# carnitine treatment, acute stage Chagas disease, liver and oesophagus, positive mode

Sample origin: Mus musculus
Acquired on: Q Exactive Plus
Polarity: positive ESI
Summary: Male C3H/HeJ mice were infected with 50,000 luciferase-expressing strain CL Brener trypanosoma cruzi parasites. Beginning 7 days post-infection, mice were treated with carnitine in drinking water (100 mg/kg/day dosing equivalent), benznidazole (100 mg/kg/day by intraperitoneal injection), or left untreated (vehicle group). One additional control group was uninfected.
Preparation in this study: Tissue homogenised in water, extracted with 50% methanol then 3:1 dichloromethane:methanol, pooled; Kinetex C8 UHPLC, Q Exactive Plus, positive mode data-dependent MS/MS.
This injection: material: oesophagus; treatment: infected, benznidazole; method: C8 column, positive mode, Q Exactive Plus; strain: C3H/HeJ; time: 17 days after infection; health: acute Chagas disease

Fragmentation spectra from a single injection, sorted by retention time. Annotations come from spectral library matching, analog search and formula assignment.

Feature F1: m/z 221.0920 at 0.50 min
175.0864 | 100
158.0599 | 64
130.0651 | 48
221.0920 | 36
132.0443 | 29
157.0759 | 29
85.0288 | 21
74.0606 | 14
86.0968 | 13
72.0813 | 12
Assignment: Likely formula C11H12N2O3 ([M+H]+, ion C11H13N2O3+).
Annotated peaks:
  74.0606: C3H8NO+ (C8H5NO2 lost)
  85.0288: C4H5O2+ (C7H8N2O lost)
  130.0651: C9H8N+ (C2H5NO3 lost)
  132.0443: C8H6NO+ (C3H7NO2 lost)
  157.0759: C10H9N2+ (CH2O2 + H2O lost)
  158.0599: C10H8NO+ (CH5NO2 lost)
  175.0864: C10H11N2O+ (CH2O2 lost)
  221.0920: precursor
Possible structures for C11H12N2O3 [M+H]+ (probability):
  0.52 Oxindolylalanine, NC(CC1C(=O)Nc2ccccc21)C(=O)O
  0.04 2-(3-amino-2-oxo-3,4-dihydro-1H-quinolin-4-yl)acetic acid, NC1C(=O)Nc2ccccc2C1CC(=O)O
  0.44 not listed

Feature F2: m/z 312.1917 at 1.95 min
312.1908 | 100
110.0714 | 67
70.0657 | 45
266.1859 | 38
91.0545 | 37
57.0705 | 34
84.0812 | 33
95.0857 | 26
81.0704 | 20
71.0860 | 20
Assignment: Likely formula C15H25N3O4 ([M+H]+, ion C15H26N3O4+).
Annotated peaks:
  57.0705: C4H9+
  70.0657: C4H8N+
  71.0860: C5H11+
  81.0704: C6H9+
  84.0812: C5H10N+
  91.0545: C7H7+
  95.0857: C7H11+
  110.0714: C5H8N3+
  266.1859: C14H24N3O2+ (CH2O2 lost)
  312.1908: precursor
Possible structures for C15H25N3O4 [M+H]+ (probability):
  0.07 O=C(CCCCCCCCO)NC(Cc1cnc[nH]1)C(=O)O (in silico)
  0.06 CCCCCCCC(O)C(=O)NC(Cc1cnc[nH]1)C(=O)O (in silico)
  0.87 not listed

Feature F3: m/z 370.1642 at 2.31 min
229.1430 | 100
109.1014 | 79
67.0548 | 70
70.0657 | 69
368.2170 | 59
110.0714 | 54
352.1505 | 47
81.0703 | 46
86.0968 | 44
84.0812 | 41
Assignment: Precursor ion composition C21H24NO5+; no structure assigned.
Annotated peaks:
  67.0548: C5H7+
  70.0657: C4H8N+
  81.0703: C6H9+
  84.0812: C5H10N+
  86.0968: C5H12N+
  109.1014: C8H13+

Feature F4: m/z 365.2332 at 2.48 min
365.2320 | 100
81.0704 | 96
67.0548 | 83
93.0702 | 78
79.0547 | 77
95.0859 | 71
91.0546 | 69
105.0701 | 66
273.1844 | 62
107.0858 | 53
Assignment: Level 3: related to the [M+H]+ ion of 4-acetyloxy-8-(3-oxo-2-pent-2-enylcyclopenten-1-yl)octanoic acid, CCC=CCC1=C(CCCCC(CCC(=O)O)OC(C)=O)CCC1=O, with +CH2 (+14.0157 Da). Formula C21H32O5, [M+H]+. Reads as one more CH2 (methylated form or homolog). Treat the relationship as a lead only.
Annotated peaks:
  67.0548: C5H7+
  79.0547: C6H7+
  81.0704: C6H9+
  91.0546: C7H7+
  93.0702: C7H9+
  95.0859: C7H11+
  105.0701: C8H9+
  107.0858: C8H11+
  365.2320: precursor

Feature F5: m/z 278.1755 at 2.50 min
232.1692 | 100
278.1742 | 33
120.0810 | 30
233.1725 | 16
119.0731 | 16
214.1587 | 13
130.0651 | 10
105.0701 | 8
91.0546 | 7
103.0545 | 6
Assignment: Likely formula C16H23NO3 ([M+H]+, ion C16H24NO3+). Likely class: Carboxylic acids and derivatives.
Annotated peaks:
  91.0546: C7H7+ (C9H17NO3 lost)
  103.0545: C8H7+ (C8H17NO3 lost)
  105.0701: C8H9+ (C8H15NO3 lost)
  119.0731: C8H9N+•
  120.0810: C8H10N+ (C8H14O3 lost)
  130.0651: C9H8N+ (C7H16O3 lost)
  214.1587: C15H20N+ (CH2O2 + H2O lost)
  232.1692: C15H22NO+ (CH2O2 lost)
  278.1742: precursor
Possible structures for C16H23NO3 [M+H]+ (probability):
  0.18 CCCCCC(=O)CNC(Cc1ccccc1)C(=O)O (in silico)
  0.82 not listed

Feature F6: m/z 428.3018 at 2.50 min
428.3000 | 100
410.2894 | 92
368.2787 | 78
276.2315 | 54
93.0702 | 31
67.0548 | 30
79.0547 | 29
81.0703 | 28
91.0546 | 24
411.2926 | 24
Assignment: Composition C23H42NO6+; not identified further.
Annotated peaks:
  67.0548: C5H7+
  79.0547: C6H7+
  81.0703: C6H9+
  91.0546: C7H7+
  93.0702: C7H9+
  410.2894: C23H40NO5+ (H2O lost)
  428.3000: precursor

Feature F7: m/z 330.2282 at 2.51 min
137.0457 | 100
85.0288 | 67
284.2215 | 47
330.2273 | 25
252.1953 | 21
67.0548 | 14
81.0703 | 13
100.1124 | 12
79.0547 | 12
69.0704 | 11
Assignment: Level 3: CAR 10:1;O | C17H31NO5 | [M+H]+.
Annotated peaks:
  67.0548: C5H7+
  69.0704: C5H9+
  79.0547: C6H7+
  81.0703: C6H9+
  85.0288: C4H5O2+
  100.1124: C6H14N+
  137.0457: C4H9O5+ (C13H23N lost)
  252.1953: C15H26NO2+ (C2H6O3 lost)
  284.2215: C16H30NO3+ (CH2O2 lost)
  330.2273: precursor

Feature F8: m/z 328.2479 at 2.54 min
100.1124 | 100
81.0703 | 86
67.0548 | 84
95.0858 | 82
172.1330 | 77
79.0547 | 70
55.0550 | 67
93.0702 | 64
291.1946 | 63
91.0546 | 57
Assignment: Composition C18H34NO4+; not identified further.
Annotated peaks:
  55.0550: C4H7+
  67.0548: C5H7+
  79.0547: C6H7+
  81.0703: C6H9+
  91.0546: C7H7+
  93.0702: C7H9+
  95.0858: C7H11+
  172.1330: C9H18NO2+ (C9H16O2 lost)

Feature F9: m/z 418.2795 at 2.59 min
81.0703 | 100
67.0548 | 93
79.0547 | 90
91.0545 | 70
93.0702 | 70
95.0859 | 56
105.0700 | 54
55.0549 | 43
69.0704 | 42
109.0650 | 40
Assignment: Composition C21H40NO7+; not identified further.
Annotated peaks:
  55.0549: C4H7+
  67.0548: C5H7+
  69.0704: C5H9+
  79.0547: C6H7+
  81.0703: C6H9+
  91.0545: C7H7+
  93.0702: C7H9+
  95.0859: C7H11+
  105.0700: C8H9+
  109.0650: C7H9O+

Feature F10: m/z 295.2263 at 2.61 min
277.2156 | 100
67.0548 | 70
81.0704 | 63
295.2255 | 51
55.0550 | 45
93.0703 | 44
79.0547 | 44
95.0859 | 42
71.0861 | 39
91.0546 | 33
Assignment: Lipid FA 18:3;O (C18H30O3, [M+H]+), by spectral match.
Annotated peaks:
  55.0550: C4H7+
  67.0548: C5H7+
  71.0861: C5H11+
  79.0547: C6H7+
  81.0704: C6H9+
  91.0546: C7H7+
  93.0703: C7H9+
  95.0859: C7H11+
  277.2156: C18H29O2+ (H2O lost)
  295.2255: precursor

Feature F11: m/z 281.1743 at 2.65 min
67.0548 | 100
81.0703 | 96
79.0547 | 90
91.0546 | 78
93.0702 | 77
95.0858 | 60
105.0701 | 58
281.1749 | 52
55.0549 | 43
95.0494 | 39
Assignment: Composition C16H25O4+; not identified further.
Annotated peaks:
  55.0549: C4H7+
  67.0548: C5H7+
  79.0547: C6H7+
  81.0703: C6H9+
  91.0546: C7H7+ (C9H18O4 lost)
  93.0702: C7H9+ (C9H16O4 lost)
  95.0494: C6H7O+ (C10H18O3 lost)
  95.0858: C7H11+ (C9H14O4 lost)
  105.0701: C8H9+ (C8H16O4 lost)
  281.1749: precursor

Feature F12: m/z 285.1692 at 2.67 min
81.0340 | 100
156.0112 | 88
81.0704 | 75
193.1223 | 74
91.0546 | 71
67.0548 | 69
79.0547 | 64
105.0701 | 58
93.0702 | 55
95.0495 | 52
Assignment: Composition C15H25O5+; not identified further.
Annotated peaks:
  67.0548: C5H7+
  79.0547: C6H7+
  81.0340: C5H5O+
  81.0704: C6H9+
  91.0546: C7H7+ (C8H18O5 lost)
  93.0702: C7H9+ (C8H16O5 lost)
  95.0495: C6H7O+ (C9H18O4 lost)
  105.0701: C8H9+ (C7H16O5 lost)
  193.1223: C12H17O2+ (C3H8O3 lost)
Possible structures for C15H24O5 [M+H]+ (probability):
  0.20 CCC=CCC1C(=O)CCC1CC(=O)OCC(O)CO
  0.15 O=C(CCCCCCCc1ccco1)OCC(O)CO (in silico)
  0.65 not listed

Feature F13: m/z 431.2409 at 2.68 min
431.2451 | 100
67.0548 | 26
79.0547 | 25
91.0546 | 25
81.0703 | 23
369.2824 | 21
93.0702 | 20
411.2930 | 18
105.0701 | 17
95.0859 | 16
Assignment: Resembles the [M+Na]+ spectrum of a known compound (CC(=O)OC1C(O)C(C)(O)C(C=CC(=O)O)C2(C)CCCC(C)(C)C12, m/z 377.1935); the precursor differs by +C4H6. Formula C23H36O6, [M+Na]+. The formula is firmer than the structure.
Annotated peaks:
  67.0548: C5H7+
  79.0547: C6H7+
  81.0703: C6H9+
  91.0546: C7H7+
  93.0702: C7H9+
  95.0859: C7H11+
  105.0701: C8H9+
  431.2451: precursor

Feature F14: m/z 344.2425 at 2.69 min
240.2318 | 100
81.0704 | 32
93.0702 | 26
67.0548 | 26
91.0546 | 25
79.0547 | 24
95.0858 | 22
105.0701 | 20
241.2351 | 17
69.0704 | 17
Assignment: Composition C18H34NO5+; not identified further.
Annotated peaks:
  67.0548: C5H7+
  69.0704: C5H9+
  79.0547: C6H7+
  81.0704: C6H9+
  91.0546: C7H7+
  93.0702: C7H9+
  95.0858: C7H11+
  105.0701: C8H9+
  240.2318: C15H30NO+ (C3H4O4 lost)

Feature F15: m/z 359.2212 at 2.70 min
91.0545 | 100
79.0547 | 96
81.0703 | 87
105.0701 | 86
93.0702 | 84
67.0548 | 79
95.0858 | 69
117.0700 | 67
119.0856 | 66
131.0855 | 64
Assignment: Composition C22H31O4+; not identified further.
Annotated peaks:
  67.0548: C5H7+
  79.0547: C6H7+
  81.0703: C6H9+
  91.0545: C7H7+
  93.0702: C7H9+
  95.0858: C7H11+
  105.0701: C8H9+
  117.0700: C9H9+
  119.0856: C9H11+
  131.0855: C10H11+

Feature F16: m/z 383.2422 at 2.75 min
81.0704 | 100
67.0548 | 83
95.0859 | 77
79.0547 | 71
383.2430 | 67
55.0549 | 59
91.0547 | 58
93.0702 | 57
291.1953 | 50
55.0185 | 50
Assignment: Composition C21H35O6+; not identified further.
Annotated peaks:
  55.0185: C3H3O+
  55.0549: C4H7+
  67.0548: C5H7+
  79.0547: C6H7+
  81.0704: C6H9+
  91.0547: C7H7+
  93.0702: C7H9+
  95.0859: C7H11+
  291.1953: C18H27O3+ (C3H8O3 lost)
  383.2430: precursor

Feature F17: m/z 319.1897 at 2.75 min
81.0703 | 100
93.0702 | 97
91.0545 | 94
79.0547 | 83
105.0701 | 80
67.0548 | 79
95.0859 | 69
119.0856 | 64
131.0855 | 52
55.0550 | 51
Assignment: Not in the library, but it fragments like 7-ethenyl-1,4a,7-trimethyl-6-oxo-2,3,4,8,8a,9,10,10a-octahydrophenanthrene-1-carboxylic acid (C=CC1(C)CC2CCC3C(C)(C(=O)O)CCCC3(C)C2=CC1=O) offset by +1.9793 = +O -CH2. That gives C19H26O4 ([M+H]+). The link is tentative.
Annotated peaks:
  55.0550: C4H7+
  67.0548: C5H7+
  79.0547: C6H7+
  81.0703: C6H9+
  91.0545: C7H7+
  93.0702: C7H9+
  95.0859: C7H11+
  105.0701: C8H9+
  119.0856: C9H11+
  131.0855: C10H11+ (C9H16O4 lost)

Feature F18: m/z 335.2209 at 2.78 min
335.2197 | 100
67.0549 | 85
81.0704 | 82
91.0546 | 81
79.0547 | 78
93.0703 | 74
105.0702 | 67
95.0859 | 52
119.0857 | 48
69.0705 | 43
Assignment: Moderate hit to 7-hydroxy-1,4a-dimethyl-9-oxo-7-propan-2-yl-2,3,4,4b,5,6,10,10a-octahydrophenanthrene-1-carboxylic acid, CC(C)C1(O)C=C2C(=O)CC3C(C)(C(=O)O)CCCC3(C)C2CC1; C20H30O4 as [M+H]+. The formula is firmer than the structure. The spectrum does not separate it from 14-deoxyandrographolide (C=C1CCC2C(C)(CO)C(O)CCC2(C)C1CCC1=CCOC1=O).
Annotated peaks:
  67.0549: C5H7+
  69.0705: C5H9+
  79.0547: C6H7+
  81.0704: C6H9+
  91.0546: C7H7+
  93.0703: C7H9+
  95.0859: C7H11+
  105.0702: C8H9+
  119.0857: C9H11+
  335.2197: precursor

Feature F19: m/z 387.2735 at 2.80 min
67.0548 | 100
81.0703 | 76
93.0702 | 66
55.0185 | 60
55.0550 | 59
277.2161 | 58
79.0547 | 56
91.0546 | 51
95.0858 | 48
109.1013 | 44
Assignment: Likely formula C21H38O6 ([M+H]+, ion C21H39O6+).
Annotated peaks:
  55.0185: C3H3O+
  55.0550: C4H7+
  67.0548: C5H7+
  79.0547: C6H7+
  81.0703: C6H9+
  91.0546: C7H7+
  93.0702: C7H9+
  95.0858: C7H11+
  109.1013: C8H13+
  277.2161: C18H29O2+ (C3H10O4 lost)

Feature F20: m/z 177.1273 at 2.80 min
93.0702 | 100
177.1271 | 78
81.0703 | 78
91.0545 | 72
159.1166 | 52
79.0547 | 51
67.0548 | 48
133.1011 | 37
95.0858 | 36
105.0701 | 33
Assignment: Composition C12H17O+; not identified further.
Annotated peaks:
  67.0548: C5H7+ (C7H10O lost)
  79.0547: C6H7+ (C6H10O lost)
  81.0703: C6H9+ (C6H8O lost)
  91.0545: C7H7+ (C5H10O lost)
  93.0702: C7H9+ (C5H8O lost)
  95.0858: C7H11+ (C5H6O lost)
  105.0701: C8H9+ (C4H8O lost)
  133.1011: C10H13+ (C2H4O lost)
  159.1166: C12H15+ (H2O lost)
  177.1271: precursor

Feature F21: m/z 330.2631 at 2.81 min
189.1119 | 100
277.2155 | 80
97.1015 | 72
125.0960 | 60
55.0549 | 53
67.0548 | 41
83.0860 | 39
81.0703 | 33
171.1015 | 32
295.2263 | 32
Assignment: Likely formula C18H32O4 ([M+NH4]+, ion C18H36NO4+).
Annotated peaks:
  55.0549: C4H7+
  67.0548: C5H7+
  81.0703: C6H9+
  83.0860: C6H11+
  97.1015: C7H13+
  125.0960: C8H13O+
  171.1015: C9H15O3+ (C9H21NO lost)
  189.1119: C9H17O4+ (C9H19N lost)
  295.2263: C18H31O3+ (H2O + NH3 lost)

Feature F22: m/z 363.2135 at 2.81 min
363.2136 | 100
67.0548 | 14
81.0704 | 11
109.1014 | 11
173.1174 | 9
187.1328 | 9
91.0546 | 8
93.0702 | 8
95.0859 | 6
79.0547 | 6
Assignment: Composition C19H32NaO5+; not identified further. Another ion of the same compound would help confirm this.
Annotated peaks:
  67.0548: C5H7+
  79.0547: C6H7+
  81.0704: C6H9+
  91.0546: C7H7+
  93.0702: C7H9+
  95.0859: C7H11+
  109.1014: C8H13+
  173.1174: C9H17O3+ (C10H15NaO2 lost)
  187.1328: C10H19O3+ (C9H13NaO2 lost)
  363.2136: precursor

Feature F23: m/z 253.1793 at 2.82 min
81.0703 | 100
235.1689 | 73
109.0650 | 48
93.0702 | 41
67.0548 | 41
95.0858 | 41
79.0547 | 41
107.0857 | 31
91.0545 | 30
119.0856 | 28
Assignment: Composition C15H25O3+; not identified further.
Annotated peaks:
  67.0548: C5H7+ (C10H18O3 lost)
  79.0547: C6H7+ (C9H18O3 lost)
  81.0703: C6H9+ (C9H16O3 lost)
  91.0545: C7H7+ (C8H18O3 lost)
  93.0702: C7H9+ (C8H16O3 lost)
  95.0858: C7H11+ (C8H14O3 lost)
  107.0857: C8H11+ (C7H14O3 lost)
  109.0650: C7H9O+ (C8H16O2 lost)
  119.0856: C9H11+ (C6H14O3 lost)
  235.1689: C15H23O2+ (H2O lost)

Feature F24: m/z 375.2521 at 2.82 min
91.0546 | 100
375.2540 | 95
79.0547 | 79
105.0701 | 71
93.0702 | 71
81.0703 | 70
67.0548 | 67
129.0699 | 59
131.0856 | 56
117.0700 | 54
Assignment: Composition C23H35O4+; not identified further.
Annotated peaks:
  67.0548: C5H7+
  79.0547: C6H7+
  81.0703: C6H9+
  91.0546: C7H7+
  93.0702: C7H9+
  105.0701: C8H9+
  117.0700: C9H9+
  129.0699: C10H9+
  131.0856: C10H11+
  375.2540: precursor

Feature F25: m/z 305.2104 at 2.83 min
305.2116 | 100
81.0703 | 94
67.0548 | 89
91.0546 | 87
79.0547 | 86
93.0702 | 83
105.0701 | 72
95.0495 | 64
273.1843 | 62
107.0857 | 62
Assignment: Composition C19H29O3+; not identified further.
Annotated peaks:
  67.0548: C5H7+
  79.0547: C6H7+
  81.0703: C6H9+
  91.0546: C7H7+
  93.0702: C7H9+
  95.0495: C6H7O+
  105.0701: C8H9+
  107.0857: C8H11+ (C11H18O3 lost)
  305.2116: precursor

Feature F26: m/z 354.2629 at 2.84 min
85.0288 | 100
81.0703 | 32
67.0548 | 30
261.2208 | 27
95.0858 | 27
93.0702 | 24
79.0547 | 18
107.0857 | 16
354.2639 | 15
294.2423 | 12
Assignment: Composition C20H36NO4+; not identified further.
Annotated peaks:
  67.0548: C5H7+
  79.0547: C6H7+
  81.0703: C6H9+
  85.0288: C4H5O2+
  93.0702: C7H9+
  95.0858: C7H11+
  107.0857: C8H11+
  261.2208: C18H29O+ (C2H7NO3 lost)
  294.2423: C18H32NO2+ (C2H4O2 lost)
  354.2639: precursor

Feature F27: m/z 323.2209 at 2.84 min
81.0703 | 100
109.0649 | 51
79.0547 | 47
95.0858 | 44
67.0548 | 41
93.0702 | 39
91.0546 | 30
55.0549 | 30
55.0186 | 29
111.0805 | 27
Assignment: Composition C19H31O4+; not identified further.
Annotated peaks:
  55.0186: C3H3O+
  55.0549: C4H7+
  67.0548: C5H7+
  79.0547: C6H7+
  81.0703: C6H9+
  91.0546: C7H7+
  93.0702: C7H9+
  95.0858: C7H11+
  109.0649: C7H9O+
  111.0805: C7H11O+

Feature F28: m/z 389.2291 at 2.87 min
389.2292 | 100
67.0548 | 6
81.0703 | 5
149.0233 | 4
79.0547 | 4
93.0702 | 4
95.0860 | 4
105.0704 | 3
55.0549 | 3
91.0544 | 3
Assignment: Likely formula C21H34O5 ([M+Na]+, ion C21H34NaO5+).
Annotated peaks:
  55.0549: C4H7+
  67.0548: C5H7+
  79.0547: C6H7+
  81.0703: C6H9+
  91.0544: C7H7+
  93.0702: C7H9+
  95.0860: C7H11+
  105.0704: C8H9+
  149.0233: C8H5O3+
  389.2292: precursor

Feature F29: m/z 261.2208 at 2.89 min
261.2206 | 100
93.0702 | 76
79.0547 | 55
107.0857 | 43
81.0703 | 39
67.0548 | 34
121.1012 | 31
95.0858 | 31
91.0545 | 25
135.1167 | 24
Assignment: Composition C18H29O+; not identified further. Co-elutes with F26, which gives this ion as a fragment: possibly formed in the source.
Annotated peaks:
  67.0548: C5H7+ (C13H22O lost)
  79.0547: C6H7+ (C12H22O lost)
  81.0703: C6H9+ (C12H20O lost)
  91.0545: C7H7+ (C11H22O lost)
  93.0702: C7H9+ (C11H20O lost)
  95.0858: C7H11+ (C11H18O lost)
  107.0857: C8H11+ (C10H18O lost)
  121.1012: C9H13+ (C9H16O lost)
  135.1167: C10H15+ (C8H14O lost)
  261.2206: precursor

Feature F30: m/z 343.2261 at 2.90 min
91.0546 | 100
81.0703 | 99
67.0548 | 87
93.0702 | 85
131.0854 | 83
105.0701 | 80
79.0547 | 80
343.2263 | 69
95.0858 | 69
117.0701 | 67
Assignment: Composition C22H31O3+; not identified further.
Annotated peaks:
  67.0548: C5H7+
  79.0547: C6H7+
  81.0703: C6H9+
  91.0546: C7H7+
  93.0702: C7H9+
  95.0858: C7H11+
  105.0701: C8H9+
  117.0701: C9H9+
  131.0854: C10H11+
  343.2263: precursor
